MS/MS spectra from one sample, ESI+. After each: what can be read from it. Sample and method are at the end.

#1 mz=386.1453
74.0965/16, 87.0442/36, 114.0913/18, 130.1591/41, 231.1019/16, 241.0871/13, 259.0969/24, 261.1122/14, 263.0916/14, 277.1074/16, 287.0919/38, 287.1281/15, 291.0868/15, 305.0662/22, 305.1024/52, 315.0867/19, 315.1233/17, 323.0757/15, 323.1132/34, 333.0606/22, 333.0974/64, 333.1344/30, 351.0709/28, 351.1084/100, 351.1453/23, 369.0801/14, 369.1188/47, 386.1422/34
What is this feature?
Ion C17H24NO9+, likely [M+NH4]+ of C17H20O9; structure open. RT = 181 s.
Peak assignments: 386.1422 precursor; 369.1188 C17H21O9+ loss of NH3; 351.1084 C17H19O8+ loss of H2O + NH3; 333.0974 C17H17O7+ loss of 2 H2O + NH3; 323.1132 C16H19O7+ loss of CH5NO2; 323.0757 C15H15O8+ loss of C2H9NO; 315.0867 C17H15O6+ loss of H9NO3; 305.1024 C16H17O6+ loss of CH7NO3; 305.0662 C15H13O7+ loss of C2H11NO2; 291.0868 C15H15O6+ loss of C2H9NO3; 287.0919 C16H15O5+ loss of CH9NO4; 277.1074 C15H17O5+; 263.0916 C14H15O5+; 261.1122 C15H17O4+; 259.0969 C15H15O4+; 241.0871 C15H13O3+; 231.1019 C14H15O3+; 87.0442 C4H7O2+

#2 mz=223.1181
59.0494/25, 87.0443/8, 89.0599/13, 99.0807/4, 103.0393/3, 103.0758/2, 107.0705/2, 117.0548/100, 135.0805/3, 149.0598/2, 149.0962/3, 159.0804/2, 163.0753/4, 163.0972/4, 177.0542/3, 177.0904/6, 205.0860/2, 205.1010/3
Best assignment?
Ion C9H19O6+, likely [M+H]+ of C9H18O6; structure open. RT = 180 s.
Candidates for C9H18O6 [M+H]+, with the chance of each: methyl 2-[2-[2-(2-hydroxyethoxy)ethoxy]ethoxy]acetate, COC(=O)COCCOCCOCCO: 22%; 2-[2-(2-hydroxyethoxy)ethoxy]ethyl 2-methoxyacetate, COCC(=O)OCCOCCOCCO: 12%; none of these: 66%
Peak assignments: 163.0972 C7H15O4+ loss of C2H4O2; 117.0548 C5H9O3+; 89.0599 C4H9O2+; 87.0443 C4H7O2+; 59.0494 C3H7O+

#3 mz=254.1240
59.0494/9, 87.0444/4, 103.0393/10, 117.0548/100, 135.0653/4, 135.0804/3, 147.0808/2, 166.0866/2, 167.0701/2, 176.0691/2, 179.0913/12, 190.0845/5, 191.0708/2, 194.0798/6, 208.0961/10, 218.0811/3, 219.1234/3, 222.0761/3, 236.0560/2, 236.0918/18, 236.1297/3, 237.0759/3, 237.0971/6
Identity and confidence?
Ion C9H20NO7+, likely [M+NH4]+ of C9H16O7; structure open. RT = 185 s.
Peak assignments: 179.0913 C7H15O5+ loss of C2H5NO2; 117.0548 C5H9O3+; 103.0393 C4H7O3+; 59.0494 C3H7O+

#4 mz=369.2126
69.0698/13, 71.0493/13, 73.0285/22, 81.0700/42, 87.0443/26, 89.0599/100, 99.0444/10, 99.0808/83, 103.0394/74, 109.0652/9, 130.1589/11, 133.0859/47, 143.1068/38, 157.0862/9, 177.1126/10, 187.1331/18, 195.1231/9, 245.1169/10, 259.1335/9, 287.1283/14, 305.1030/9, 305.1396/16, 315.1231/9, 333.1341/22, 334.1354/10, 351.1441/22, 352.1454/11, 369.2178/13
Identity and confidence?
Ion C16H33O9+, likely [M+H]+ of C16H32O9; structure open. RT = 223 s.
Peak assignments: 195.1231 C8H19O5+; 187.1331 C10H19O3+; 177.1126 C8H17O4+; 157.0862 C8H13O3+; 143.1068 C8H15O2+; 133.0859 C6H13O3+; 109.0652 C7H9O+; 103.0394 C4H7O3+; 99.0808 C6H11O+; 99.0444 C5H7O2+; 89.0599 C4H9O2+; 87.0443 C4H7O2+; 81.0700 C6H9+; 73.0285 C3H5O2+; 71.0493 C4H7O+; 69.0698 C5H9+

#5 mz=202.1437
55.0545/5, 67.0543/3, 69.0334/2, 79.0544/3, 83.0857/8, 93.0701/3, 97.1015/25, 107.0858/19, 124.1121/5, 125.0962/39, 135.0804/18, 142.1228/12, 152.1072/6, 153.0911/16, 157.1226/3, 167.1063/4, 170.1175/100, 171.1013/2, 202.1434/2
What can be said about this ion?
Composition C10H20NO3+; not identified further. Likely class: Fatty Acyls. RT = 263 s.
Peak assignments: 202.1434 precursor; 170.1175 C9H16NO2+ loss of CH4O; 153.0911 C9H13O2+ loss of CH7NO; 152.1072 C9H14NO+ loss of CH6O2; 142.1228 C8H16NO+ loss of C2H4O2; 135.0804 C9H11O+ loss of CH9NO2; 125.0962 C8H13O+ loss of C2H7NO2; 124.1121 C8H14N+ loss of C2H6O3; 107.0858 C8H11+ loss of C2H9NO3; 97.1015 C7H13+; 83.0857 C6H11+; 55.0545 C4H7+

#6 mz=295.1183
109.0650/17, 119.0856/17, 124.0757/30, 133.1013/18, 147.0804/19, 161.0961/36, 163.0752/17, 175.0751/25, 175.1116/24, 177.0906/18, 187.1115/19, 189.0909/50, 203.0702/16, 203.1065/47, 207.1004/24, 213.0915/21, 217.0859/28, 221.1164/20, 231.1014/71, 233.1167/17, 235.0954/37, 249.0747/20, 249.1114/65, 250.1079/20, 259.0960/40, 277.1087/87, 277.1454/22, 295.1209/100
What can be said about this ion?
Unassigned. RT = 208 s

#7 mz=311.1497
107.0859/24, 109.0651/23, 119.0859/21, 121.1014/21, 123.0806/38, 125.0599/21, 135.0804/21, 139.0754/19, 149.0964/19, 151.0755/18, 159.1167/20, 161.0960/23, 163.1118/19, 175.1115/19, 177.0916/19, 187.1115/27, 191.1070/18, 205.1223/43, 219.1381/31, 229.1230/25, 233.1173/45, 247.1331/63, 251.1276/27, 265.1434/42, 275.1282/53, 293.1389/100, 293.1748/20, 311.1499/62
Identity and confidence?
Composition C16H23O6+; not identified further. RT = 267 s.
Peak assignments: 311.1499 precursor; 293.1389 C16H21O5+ loss of H2O; 275.1282 C16H19O4+ loss of 2 H2O; 265.1434 C15H21O4+ loss of CH2O2; 251.1276 C14H19O4+ loss of C2H4O2; 247.1331 C15H19O3+ loss of CH2O2 + H2O; 233.1173 C14H17O3+ loss of C2H6O3; 229.1230 C15H17O2+ loss of CH6O4; 219.1381 C14H19O2+ loss of C2H4O4; 205.1223 C13H17O2+; 191.1070 C12H15O2+; 187.1115 C13H15O+; 177.0916 C11H13O2+; 175.1115 C12H15O+; 163.1118 C11H15O+; 161.0960 C11H13O+; 159.1167 C12H15+; 151.0755 C9H11O2+; 149.0964 C10H13O+; 139.0754 C8H11O2+; 135.0804 C9H11O+; 125.0599 C7H9O2+; 123.0806 C8H11O+; 121.1014 C9H13+; 119.0859 C9H11+; 109.0651 C7H9O+; 107.0859 C8H11+

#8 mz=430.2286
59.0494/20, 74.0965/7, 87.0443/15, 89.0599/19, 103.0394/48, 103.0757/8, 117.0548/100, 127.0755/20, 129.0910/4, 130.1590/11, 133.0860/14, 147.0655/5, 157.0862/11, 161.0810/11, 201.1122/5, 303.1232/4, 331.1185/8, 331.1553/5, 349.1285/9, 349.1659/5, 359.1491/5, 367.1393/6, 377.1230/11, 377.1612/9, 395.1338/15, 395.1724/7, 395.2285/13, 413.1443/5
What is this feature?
Ion C17H36NO11+, likely [M+NH4]+ of C17H32O11; structure open. RT = 222 s.
Candidates for C17H32O11 [M+NH4]+, with the chance of each: COC(=O)COCCOCCOCCOCCOCCOCCOCC(=O)O: 44%; none of these: 56%
Peak assignments: 201.1122 C10H17O4+; 161.0810 C7H13O4+; 157.0862 C8H13O3+; 147.0655 C6H11O4+; 133.0860 C6H13O3+; 129.0910 C7H13O2+; 127.0755 C7H11O2+; 117.0548 C5H9O3+; 103.0757 C5H11O2+; 103.0394 C4H7O3+; 89.0599 C4H9O2+; 87.0443 C4H7O2+; 59.0494 C3H7O+

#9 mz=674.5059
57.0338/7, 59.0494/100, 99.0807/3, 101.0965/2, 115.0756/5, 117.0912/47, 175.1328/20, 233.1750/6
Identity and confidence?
Best structure, with high confidence: PPG (11), CC(O)COC(C)COC(C)COC(C)COC(C)COC(C)COC(C)COC(C)COC(C)COC(C)COC(C)CO (C33H68O12, [M+NH4]+). Likely class: Organooxygen compounds. RT = 420 s.
Candidates for C33H68O12 [M+NH4]+, with the chance of each: PPG (11), CC(O)COC(C)COC(C)COC(C)COC(C)COC(C)COC(C)COC(C)COC(C)COC(C)COC(C)CO: 94%; none of these: 6%
Peak assignments: 233.1750 C12H25O4+; 175.1328 C9H19O3+; 117.0912 C6H13O2+; 115.0756 C6H11O2+; 59.0494 C3H7O+; 57.0338 C3H5O+

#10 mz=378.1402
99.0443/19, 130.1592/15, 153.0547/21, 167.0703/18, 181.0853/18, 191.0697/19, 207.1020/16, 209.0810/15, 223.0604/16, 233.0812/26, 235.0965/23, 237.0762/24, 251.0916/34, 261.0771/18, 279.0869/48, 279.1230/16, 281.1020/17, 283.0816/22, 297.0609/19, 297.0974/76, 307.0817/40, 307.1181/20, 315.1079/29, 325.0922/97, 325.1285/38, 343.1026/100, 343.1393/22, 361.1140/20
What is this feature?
Ion C15H24NO10+, likely [M+NH4]+ of C15H20O10; structure open. RT = 181 s.
Peak assignments: 361.1140 C15H21O10+ loss of NH3; 343.1026 C15H19O9+ loss of H2O + NH3; 325.0922 C15H17O8+ loss of 2 H2O + NH3; 315.1079 C14H19O8+ loss of CH5NO2; 307.0817 C15H15O7+ loss of H9NO3; 297.0974 C14H17O7+ loss of CH7NO3; 297.0609 C13H13O8+ loss of C2H11NO2; 283.0816 C13H15O7+ loss of C2H9NO3; 281.1020 C14H17O6+ loss of CH7NO4; 279.0869 C14H15O6+ loss of CH9NO4; 261.0771 C14H13O5+; 251.0916 C13H15O5+; 237.0762 C12H13O5+; 235.0965 C13H15O4+; 233.0812 C13H13O4+; 209.0810 C11H13O4+; 207.1020 C12H15O3+; 191.0697 C11H11O3+; 181.0853 C10H13O3+; 167.0703 C9H11O3+; 153.0547 C8H9O3+; 99.0443 C5H7O2+

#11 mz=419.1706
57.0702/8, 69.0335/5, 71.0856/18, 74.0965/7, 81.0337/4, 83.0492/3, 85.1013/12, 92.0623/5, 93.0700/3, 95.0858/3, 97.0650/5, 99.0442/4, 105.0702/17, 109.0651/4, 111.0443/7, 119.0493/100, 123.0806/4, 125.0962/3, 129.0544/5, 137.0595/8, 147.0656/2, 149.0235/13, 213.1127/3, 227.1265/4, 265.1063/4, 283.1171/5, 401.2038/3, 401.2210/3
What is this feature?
Ion C22H27O8+, likely [M+H]+ of C22H26O8; structure open. RT = 312 s.
Peak assignments: 283.1171 C14H19O6+; 265.1063 C14H17O5+; 149.0235 C8H5O3+; 137.0595 C8H9O2+; 129.0544 C6H9O3+; 123.0806 C8H11O+; 119.0493 C8H7O+; 111.0443 C6H7O2+; 105.0702 C8H9+; 97.0650 C6H9O+; 85.1013 C6H13+; 71.0856 C5H11+; 69.0335 C4H5O+; 57.0702 C4H9+

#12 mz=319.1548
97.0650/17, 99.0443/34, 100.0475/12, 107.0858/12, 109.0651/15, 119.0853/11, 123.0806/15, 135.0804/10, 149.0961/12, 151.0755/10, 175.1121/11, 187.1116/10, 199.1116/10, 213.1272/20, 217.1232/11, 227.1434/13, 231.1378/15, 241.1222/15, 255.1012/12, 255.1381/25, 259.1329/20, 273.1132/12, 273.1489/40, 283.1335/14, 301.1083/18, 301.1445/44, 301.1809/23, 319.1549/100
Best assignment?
Composition C18H23O5+; not identified further. RT = 279 s.
Peak assignments: 319.1549 precursor; 301.1445 C18H21O4+ loss of H2O; 283.1335 C18H19O3+ loss of 2 H2O; 273.1489 C17H21O3+ loss of CH2O2; 273.1132 C16H17O4+ loss of C2H6O; 259.1329 C16H19O3+ loss of C2H4O2; 255.1381 C17H19O2+ loss of CH2O2 + H2O; 255.1012 C16H15O3+ loss of C2H8O2; 241.1222 C16H17O2+ loss of C2H6O3; 231.1378 C15H19O2+ loss of C3H4O3; 227.1434 C16H19O+ loss of C2H4O4; 217.1232 C14H17O2+; 213.1272 C15H17O+; 199.1116 C14H15O+; 187.1116 C13H15O+; 175.1121 C12H15O+; 151.0755 C9H11O2+; 149.0961 C10H13O+; 135.0804 C9H11O+; 123.0806 C8H11O+; 119.0853 C9H11+; 109.0651 C7H9O+; 107.0858 C8H11+; 99.0443 C5H7O2+; 97.0650 C6H9O+

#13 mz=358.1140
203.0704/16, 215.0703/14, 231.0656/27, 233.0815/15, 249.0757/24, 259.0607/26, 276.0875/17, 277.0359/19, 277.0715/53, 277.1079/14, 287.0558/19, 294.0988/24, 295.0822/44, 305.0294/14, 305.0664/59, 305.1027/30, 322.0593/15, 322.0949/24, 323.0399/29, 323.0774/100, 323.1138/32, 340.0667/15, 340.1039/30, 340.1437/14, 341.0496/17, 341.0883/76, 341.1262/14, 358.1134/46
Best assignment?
Composition C15H20NO9+; not identified further. RT = 149 s.
Peak assignments: 358.1134 precursor; 341.0883 C15H17O9+ loss of NH3; 340.1039 C15H18NO8+ loss of H2O; 323.0774 C15H15O8+ loss of H2O + NH3; 322.0949 C15H16NO7+ loss of 2 H2O; 305.0664 C15H13O7+ loss of 2 H2O + NH3; 295.0822 C14H15O7+ loss of CH5NO2; 294.0988 C14H16NO6+ loss of CH2O2 + H2O; 287.0558 C15H11O6+ loss of H9NO3; 277.0715 C14H13O6+ loss of CH7NO3; 277.0359 C13H9O7+ loss of C2H11NO2; 276.0875 C14H14NO5+ loss of CH6O4; 259.0607 C14H11O5+ loss of CH9NO4; 249.0757 C13H13O5+; 233.0815 C13H13O4+; 231.0656 C13H11O4+; 215.0703 C13H11O3+; 203.0704 C12H11O3+

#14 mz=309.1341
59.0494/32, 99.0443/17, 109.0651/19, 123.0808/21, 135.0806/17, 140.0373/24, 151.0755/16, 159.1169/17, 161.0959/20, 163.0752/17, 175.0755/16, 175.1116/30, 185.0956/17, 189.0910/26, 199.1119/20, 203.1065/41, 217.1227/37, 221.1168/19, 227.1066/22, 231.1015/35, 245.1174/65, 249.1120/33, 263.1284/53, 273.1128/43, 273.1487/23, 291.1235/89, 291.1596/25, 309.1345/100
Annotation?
Composition C16H21O6+; not identified further. RT = 234 s.
Peak assignments: 309.1345 precursor; 291.1235 C16H19O5+ loss of H2O; 273.1128 C16H17O4+ loss of 2 H2O; 263.1284 C15H19O4+ loss of CH2O2; 249.1120 C14H17O4+ loss of C2H4O2; 245.1174 C15H17O3+ loss of CH2O2 + H2O; 231.1015 C14H15O3+ loss of C2H6O3; 227.1066 C15H15O2+ loss of CH6O4; 221.1168 C13H17O3+ loss of C3H4O3; 217.1227 C14H17O2+ loss of C2H4O4; 203.1065 C13H15O2+; 199.1119 C14H15O+; 189.0910 C12H13O2+; 185.0956 C13H13O+; 175.1116 C12H15O+; 175.0755 C11H11O2+; 163.0752 C10H11O2+; 161.0959 C11H13O+; 159.1169 C12H15+; 151.0755 C9H11O2+; 135.0806 C9H11O+; 123.0808 C8H11O+; 109.0651 C7H9O+; 99.0443 C5H7O2+; 59.0494 C3H7O+

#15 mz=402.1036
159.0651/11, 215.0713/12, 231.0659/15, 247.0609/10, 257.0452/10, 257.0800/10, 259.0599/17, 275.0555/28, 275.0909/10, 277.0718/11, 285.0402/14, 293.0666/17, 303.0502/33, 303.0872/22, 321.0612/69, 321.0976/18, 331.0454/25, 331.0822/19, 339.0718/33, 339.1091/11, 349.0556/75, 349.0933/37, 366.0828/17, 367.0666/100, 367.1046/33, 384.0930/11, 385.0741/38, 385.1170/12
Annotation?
Ion C16H20NO11+, likely [M+NH4]+ of C16H16O11; structure open. RT = 143 s.
Peak assignments: 385.0741 C16H17O11+ loss of NH3; 384.0930 C16H18NO10+ loss of H2O; 367.0666 C16H15O10+ loss of H2O + NH3; 366.0828 C16H16NO9+ loss of 2 H2O; 349.0556 C16H13O9+ loss of 2 H2O + NH3; 339.0718 C15H15O9+ loss of CH5NO2; 331.0454 C16H11O8+ loss of H9NO3; 321.0612 C15H13O8+ loss of CH7NO3; 303.0502 C15H11O7+ loss of CH9NO4; 293.0666 C14H13O7+; 285.0402 C15H9O6+; 277.0718 C14H13O6+; 275.0909 C15H15O5+; 275.0555 C14H11O6+; 259.0599 C14H11O5+; 257.0800 C15H13O4+; 257.0452 C14H9O5+; 247.0609 C13H11O5+; 231.0659 C13H11O4+; 215.0713 C13H11O3+; 159.0651 C7H11O4+

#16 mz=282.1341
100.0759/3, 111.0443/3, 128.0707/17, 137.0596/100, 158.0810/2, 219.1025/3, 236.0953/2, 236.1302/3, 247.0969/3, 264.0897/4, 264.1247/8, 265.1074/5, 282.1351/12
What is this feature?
Ion C14H20NO5+, likely [M+H]+ of C14H19NO5; structure open. RT = 208 s.
Candidates for C14H19NO5 [M+H]+, with the chance of each: COc1cc(CNC(=O)CCCCC(=O)O)ccc1O (in silico): 19%; none of these: 81%
Peak assignments: 282.1351 precursor; 265.1074 C14H17O5+ loss of NH3; 264.1247 C14H18NO4+ loss of H2O; 137.0596 C8H9O2+; 128.0707 C6H10NO2+

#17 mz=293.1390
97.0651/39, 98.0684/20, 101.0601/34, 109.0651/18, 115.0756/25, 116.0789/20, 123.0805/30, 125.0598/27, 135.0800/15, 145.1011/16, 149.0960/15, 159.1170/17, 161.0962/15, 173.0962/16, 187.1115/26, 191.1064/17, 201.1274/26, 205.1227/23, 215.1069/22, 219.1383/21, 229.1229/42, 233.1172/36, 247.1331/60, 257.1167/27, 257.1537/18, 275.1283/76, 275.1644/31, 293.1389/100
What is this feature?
Composition C16H21O5+; not identified further. RT = 281 s.
Peak assignments: 293.1389 precursor; 275.1283 C16H19O4+ loss of H2O; 257.1167 C16H17O3+ loss of 2 H2O; 247.1331 C15H19O3+ loss of CH2O2; 233.1172 C14H17O3+ loss of C2H4O2; 229.1229 C15H17O2+ loss of CH2O2 + H2O; 219.1383 C14H19O2+ loss of C2H2O3; 215.1069 C14H15O2+ loss of C2H6O3; 205.1227 C13H17O2+ loss of C3H4O3; 201.1274 C14H17O+ loss of C2H4O4; 191.1064 C12H15O2+; 187.1115 C13H15O+; 173.0962 C12H13O+; 161.0962 C11H13O+; 159.1170 C12H15+; 149.0960 C10H13O+; 145.1011 C11H13+; 135.0800 C9H11O+; 125.0598 C7H9O2+; 123.0805 C8H11O+; 115.0756 C6H11O2+; 109.0651 C7H9O+; 101.0601 C5H9O2+; 97.0651 C6H9O+

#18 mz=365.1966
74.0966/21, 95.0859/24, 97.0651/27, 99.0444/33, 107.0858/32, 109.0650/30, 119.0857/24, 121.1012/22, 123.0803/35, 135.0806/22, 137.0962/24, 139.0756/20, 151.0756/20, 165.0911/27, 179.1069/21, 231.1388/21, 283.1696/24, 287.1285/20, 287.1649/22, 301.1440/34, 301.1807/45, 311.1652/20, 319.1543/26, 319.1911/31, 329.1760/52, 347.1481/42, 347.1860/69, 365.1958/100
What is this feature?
Composition C20H29O6+; not identified further. RT = 301 s.
Peak assignments: 365.1958 precursor; 347.1860 C20H27O5+ loss of H2O; 329.1760 C20H25O4+ loss of 2 H2O; 319.1911 C19H27O4+ loss of CH2O2; 319.1543 C18H23O5+ loss of C2H6O; 311.1652 C20H23O3+ loss of 3 H2O; 301.1807 C19H25O3+ loss of CH2O2 + H2O; 301.1440 C18H21O4+ loss of C2H8O2; 287.1649 C18H23O3+ loss of C2H6O3; 287.1285 C17H19O4+ loss of C3H10O2; 283.1696 C19H23O2+ loss of CH6O4; 231.1388 C15H19O2+; 179.1069 C11H15O2+; 165.0911 C10H13O2+; 151.0756 C9H11O2+; 139.0756 C8H11O2+; 137.0962 C9H13O+; 135.0806 C9H11O+; 123.0803 C8H11O+; 121.1012 C9H13+; 119.0857 C9H11+; 109.0650 C7H9O+; 107.0858 C8H11+; 99.0444 C5H7O2+; 97.0651 C6H9O+; 95.0859 C7H11+

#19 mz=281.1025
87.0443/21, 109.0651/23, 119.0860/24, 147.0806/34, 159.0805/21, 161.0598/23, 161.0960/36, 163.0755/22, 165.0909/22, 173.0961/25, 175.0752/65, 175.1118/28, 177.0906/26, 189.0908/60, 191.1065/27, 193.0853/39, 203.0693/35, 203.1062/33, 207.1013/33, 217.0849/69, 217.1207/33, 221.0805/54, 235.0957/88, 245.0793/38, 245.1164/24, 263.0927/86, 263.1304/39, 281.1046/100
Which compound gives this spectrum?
Composition C14H17O6+; not identified further. RT = 191 s.
Peak assignments: 281.1046 precursor; 263.0927 C14H15O5+ loss of H2O; 245.0793 C14H13O4+ loss of 2 H2O; 235.0957 C13H15O4+ loss of CH2O2; 221.0805 C12H13O4+ loss of C2H4O2; 217.0849 C13H13O3+ loss of CH2O2 + H2O; 207.1013 C12H15O3+ loss of C2H2O3; 203.1062 C13H15O2+ loss of CH2O4; 203.0693 C12H11O3+ loss of C2H6O3; 193.0853 C11H13O3+ loss of C3H4O3; 191.1065 C12H15O2+ loss of C2H2O4; 189.0908 C12H13O2+ loss of C2H4O4; 177.0906 C11H13O2+; 175.1118 C12H15O+; 175.0752 C11H11O2+; 173.0961 C12H13O+; 165.0909 C10H13O2+; 163.0755 C10H11O2+; 161.0960 C11H13O+; 161.0598 C10H9O2+; 159.0805 C11H11O+; 147.0806 C10H11O+; 119.0860 C9H11+; 109.0651 C7H9O+; 87.0443 C4H7O2+

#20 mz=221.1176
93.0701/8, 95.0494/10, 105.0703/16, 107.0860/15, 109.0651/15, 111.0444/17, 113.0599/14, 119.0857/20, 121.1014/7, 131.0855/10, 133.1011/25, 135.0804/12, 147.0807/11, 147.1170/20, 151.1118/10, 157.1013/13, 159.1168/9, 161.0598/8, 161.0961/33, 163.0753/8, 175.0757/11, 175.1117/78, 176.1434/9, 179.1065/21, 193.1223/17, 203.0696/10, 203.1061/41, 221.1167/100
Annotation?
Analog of Terrecyclic Acid (C=C1C(=O)CC2C3CCC(C(=O)O)C12CC3(C)C); mass difference -28.0313, -C2H4. (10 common, 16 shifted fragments) Ion C13H17O3+, neutral C13H16O3. The link is tentative. RT = 250 s.
Peak assignments: 221.1167 precursor; 203.1061 C13H15O2+ loss of H2O; 193.1223 C12H17O2+ loss of CO; 179.1065 C11H15O2+ loss of C2H2O; 175.1117 C12H15O+ loss of CH2O2; 175.0757 C11H11O2+ loss of C2H6O; 161.0961 C11H13O+ loss of C2H4O2; 159.1168 C12H15+ loss of CH2O3; 157.1013 C12H13+ loss of CH2O2 + H2O; 147.1170 C11H15+ loss of C2H2O3; 147.0807 C10H11O+ loss of C3H6O2; 133.1011 C10H13+ loss of C3H4O3; 131.0855 C10H11+ loss of C3H6O3; 121.1014 C9H13+; 119.0857 C9H11+; 109.0651 C7H9O+; 107.0860 C8H11+; 105.0703 C8H9+; 95.0494 C6H7O+; 93.0701 C7H9+

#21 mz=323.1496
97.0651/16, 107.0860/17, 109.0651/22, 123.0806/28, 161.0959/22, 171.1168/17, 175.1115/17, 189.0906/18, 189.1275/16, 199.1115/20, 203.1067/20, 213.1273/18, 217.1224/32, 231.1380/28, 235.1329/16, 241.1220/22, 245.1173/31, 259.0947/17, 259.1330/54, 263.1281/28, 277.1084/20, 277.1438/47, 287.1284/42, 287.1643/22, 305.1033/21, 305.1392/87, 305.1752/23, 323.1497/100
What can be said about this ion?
Ion C17H23O6+, likely [M+H]+ of C17H22O6; structure open. RT = 249 s.
Candidates for C17H22O6 [M+H]+, with the chance of each: CC(C=CC1(O)C(C)=C(CC(=O)O)C(=O)CC1(C)C)=CC(=O)O: 6%; CC1CC2OC(=O)C3(C)C2C(OC3(C)O)C2(C)C(=O)C3OC3C12: 6%; Cochliospicin A, CCC1(C)C(=O)C2=C(C(=O)C13CC(O)C(=O)O3)C(C)C(C)OC2: 5%; none of these: 83%
Peak assignments: 323.1497 precursor; 305.1392 C17H21O5+ loss of H2O; 287.1284 C17H19O4+ loss of 2 H2O; 277.1438 C16H21O4+ loss of CH2O2; 277.1084 C15H17O5+ loss of C2H6O; 263.1281 C15H19O4+ loss of C2H4O2; 259.1330 C16H19O3+ loss of CH2O2 + H2O; 259.0947 C15H15O4+ loss of C2H8O2; 245.1173 C15H17O3+ loss of C2H6O3; 241.1220 C16H17O2+ loss of CH6O4; 235.1329 C14H19O3+ loss of C3H4O3; 231.1380 C15H19O2+ loss of C2H4O4; 217.1224 C14H17O2+; 213.1273 C15H17O+; 203.1067 C13H15O2+; 199.1115 C14H15O+; 189.1275 C13H17O+; 189.0906 C12H13O2+; 175.1115 C12H15O+; 171.1168 C13H15+; 161.0959 C11H13O+; 123.0806 C8H11O+; 109.0651 C7H9O+; 107.0860 C8H11+; 97.0651 C6H9O+

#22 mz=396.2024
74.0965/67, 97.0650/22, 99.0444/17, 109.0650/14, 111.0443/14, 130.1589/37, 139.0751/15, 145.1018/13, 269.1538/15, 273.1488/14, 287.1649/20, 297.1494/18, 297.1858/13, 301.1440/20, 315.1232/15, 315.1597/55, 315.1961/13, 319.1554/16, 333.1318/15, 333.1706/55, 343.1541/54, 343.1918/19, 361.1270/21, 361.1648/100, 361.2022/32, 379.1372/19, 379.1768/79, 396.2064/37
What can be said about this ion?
Composition C20H30NO7+; not identified further. RT = 291 s.
Peak assignments: 396.2064 precursor; 379.1768 C20H27O7+ loss of NH3; 361.1648 C20H25O6+ loss of H2O + NH3; 343.1541 C20H23O5+ loss of 2 H2O + NH3; 333.1706 C19H25O5+ loss of CH5NO2; 333.1318 C18H21O6+ loss of C2H9NO; 319.1554 C18H23O5+ loss of C2H7NO2; 315.1597 C19H23O4+ loss of CH7NO3; 315.1232 C18H19O5+ loss of C2H11NO2; 301.1440 C18H21O4+ loss of C2H9NO3; 297.1494 C19H21O3+ loss of CH9NO4; 287.1649 C18H23O3+; 273.1488 C17H21O3+; 269.1538 C18H21O2+; 145.1018 C11H13+; 139.0751 C8H11O2+; 111.0443 C6H7O2+; 109.0650 C7H9O+; 99.0444 C5H7O2+; 97.0650 C6H9O+

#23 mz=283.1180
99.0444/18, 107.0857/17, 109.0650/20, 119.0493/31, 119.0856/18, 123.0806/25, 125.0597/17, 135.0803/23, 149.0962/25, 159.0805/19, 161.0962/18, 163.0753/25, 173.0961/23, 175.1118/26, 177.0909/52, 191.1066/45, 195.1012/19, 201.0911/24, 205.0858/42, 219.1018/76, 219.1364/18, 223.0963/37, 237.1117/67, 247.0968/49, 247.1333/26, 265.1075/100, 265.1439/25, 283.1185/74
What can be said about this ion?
Composition C14H19O6+; not identified further. RT = 214 s.
Peak assignments: 283.1185 precursor; 265.1075 C14H17O5+ loss of H2O; 247.0968 C14H15O4+ loss of 2 H2O; 237.1117 C13H17O4+ loss of CH2O2; 223.0963 C12H15O4+ loss of C2H4O2; 219.1018 C13H15O3+ loss of CH2O2 + H2O; 205.0858 C12H13O3+ loss of C2H6O3; 201.0911 C13H13O2+ loss of CH6O4; 195.1012 C11H15O3+ loss of C3H4O3; 191.1066 C12H15O2+ loss of C2H4O4; 177.0909 C11H13O2+; 175.1118 C12H15O+; 173.0961 C12H13O+; 163.0753 C10H11O2+; 161.0962 C11H13O+; 159.0805 C11H11O+; 149.0962 C10H13O+; 135.0803 C9H11O+; 125.0597 C7H9O2+; 123.0806 C8H11O+; 119.0856 C9H11+; 119.0493 C8H7O+; 109.0650 C7H9O+; 107.0857 C8H11+; 99.0444 C5H7O2+

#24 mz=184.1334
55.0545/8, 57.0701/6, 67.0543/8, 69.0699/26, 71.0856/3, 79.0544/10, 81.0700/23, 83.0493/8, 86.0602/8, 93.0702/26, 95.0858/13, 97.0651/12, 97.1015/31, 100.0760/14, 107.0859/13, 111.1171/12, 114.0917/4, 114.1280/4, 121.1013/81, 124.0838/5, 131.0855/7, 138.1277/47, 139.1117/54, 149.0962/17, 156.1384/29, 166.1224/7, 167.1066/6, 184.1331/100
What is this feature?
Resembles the [M+H-H2O]+ spectrum of Sebacic acid (O=C(O)CCCCCCCCC(=O)O, m/z 185.1172); the precursor differs by +HN -O. (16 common, 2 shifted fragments) That gives C10H18NO2+. The scaffold is a hypothesis. RT = 236 s.
Peak assignments: 184.1331 precursor; 167.1066 C10H15O2+ loss of NH3; 166.1224 C10H16NO+ loss of H2O; 156.1384 C9H18NO+ loss of CO; 149.0962 C10H13O+ loss of H2O + NH3; 139.1117 C9H15O+ loss of CH3NO; 138.1277 C9H16N+ loss of CH2O2; 131.0855 C10H11+ loss of 2 H2O + NH3; 121.1013 C9H13+ loss of CH5NO2; 111.1171 C8H15+ loss of C2H3NO2; 107.0859 C8H11+ loss of C2H7NO2; 97.1015 C7H13+ loss of C3H5NO2; 97.0651 C6H9O+ loss of C4H9NO; 95.0858 C7H11+ loss of C3H7NO2; 93.0702 C7H9+ loss of C3H9NO2; 83.0493 C5H7O+; 81.0700 C6H9+; 79.0544 C6H7+; 69.0699 C5H9+; 67.0543 C5H7+

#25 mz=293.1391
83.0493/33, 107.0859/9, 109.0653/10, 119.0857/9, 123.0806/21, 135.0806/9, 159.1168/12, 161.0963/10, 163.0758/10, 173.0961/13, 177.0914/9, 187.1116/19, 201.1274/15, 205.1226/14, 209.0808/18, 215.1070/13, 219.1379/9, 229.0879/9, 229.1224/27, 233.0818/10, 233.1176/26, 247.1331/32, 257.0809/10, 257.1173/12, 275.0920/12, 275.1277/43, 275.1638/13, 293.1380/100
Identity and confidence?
Composition C16H21O5+; not identified further. RT = 258 s.
Peak assignments: 293.1380 precursor; 275.1277 C16H19O4+ loss of H2O; 257.1173 C16H17O3+ loss of 2 H2O; 247.1331 C15H19O3+ loss of CH2O2; 233.1176 C14H17O3+ loss of C2H4O2; 233.0818 C13H13O4+ loss of C3H8O; 229.1224 C15H17O2+ loss of CH2O2 + H2O; 229.0879 C14H13O3+ loss of C2H8O2; 219.1379 C14H19O2+ loss of C2H2O3; 215.1070 C14H15O2+ loss of C2H6O3; 209.0808 C11H13O4+ loss of C5H8O; 205.1226 C13H17O2+ loss of C3H4O3; 201.1274 C14H17O+ loss of C2H4O4; 187.1116 C13H15O+; 177.0914 C11H13O2+; 173.0961 C12H13O+; 163.0758 C10H11O2+; 161.0963 C11H13O+; 159.1168 C12H15+; 135.0806 C9H11O+; 123.0806 C8H11O+; 119.0857 C9H11+; 109.0653 C7H9O+; 107.0859 C8H11+; 83.0493 C5H7O+

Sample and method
Study organism: Cyanobacteria
Instrument: Q Exactive
Preparation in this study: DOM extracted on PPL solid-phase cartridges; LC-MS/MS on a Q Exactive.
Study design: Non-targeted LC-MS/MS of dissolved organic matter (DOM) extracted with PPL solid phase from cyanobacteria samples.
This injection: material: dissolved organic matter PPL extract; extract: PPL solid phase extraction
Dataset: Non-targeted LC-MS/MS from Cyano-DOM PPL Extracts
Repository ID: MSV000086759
